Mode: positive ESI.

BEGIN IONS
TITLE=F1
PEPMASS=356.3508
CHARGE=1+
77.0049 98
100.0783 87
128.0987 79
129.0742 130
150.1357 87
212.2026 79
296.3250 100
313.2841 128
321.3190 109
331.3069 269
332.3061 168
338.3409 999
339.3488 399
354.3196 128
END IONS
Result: Ion formula C22H46NO2+; adduct and structure open. (p = 0.97). Retention time: 7.1 min.
Assigned peaks: 338.3409 C22H44NO+ (H2O lost)

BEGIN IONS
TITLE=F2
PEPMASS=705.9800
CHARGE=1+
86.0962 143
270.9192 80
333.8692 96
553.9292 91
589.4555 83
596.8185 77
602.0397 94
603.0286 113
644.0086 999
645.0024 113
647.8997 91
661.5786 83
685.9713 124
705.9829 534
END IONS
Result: Formula only (level 4): C19H22FNO20S2, [M+K]+. Retention time: 1.1 min.
Assigned peaks: 86.0962 C5H12N+ | 602.0397 C17H22FKNO19+ | 603.0286 C19H20FO19S+ | 644.0086 C19H22FKO19S+• | 645.0024 C18H21FKNO19S+• | 647.8997 C15H12FKNO20S2+ (C4H10 lost) | 685.9713 C19H21KNO20S2+ (HF lost) | 705.9829 C19H22FKNO20S2+ precursor

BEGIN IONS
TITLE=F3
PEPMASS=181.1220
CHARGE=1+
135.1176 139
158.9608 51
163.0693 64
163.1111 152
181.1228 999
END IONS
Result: Likely formula C11H16O2 ([M+H]+, ion C11H17O2+). (p = 0.95). Retention time: 4.2 min.
Structure candidates for C11H16O2 [M+H]+, most likely first: Dihydroactinidiolide, CC1(C)CCCC2(C)OC(=O)C=C12 32% | 1-ethenyl-4,7,7-trimethyl-2-oxabicyclo[2.2.1]heptan-3-one, C=CC12CCC(C)(C(=O)O1)C2(C)C 13% | 3a,7a-dimethyl-3,5,6,7-tetrahydro-2H-indene-1,4-dione, CC12CCCC(=O)C1(C)CCC2=O 3% | something else 52%
Assigned peaks: 135.1176 C10H15+ (CH2O2 lost) | 163.1111 C11H15O+ (H2O lost) | 181.1228 C11H17O2+ precursor

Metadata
Mass spectrometer: maXis
Study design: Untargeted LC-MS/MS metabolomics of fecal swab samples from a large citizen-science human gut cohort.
Run details: run type: blank
Study: AmericanGut3K dataset
Tags: Fecal
Repository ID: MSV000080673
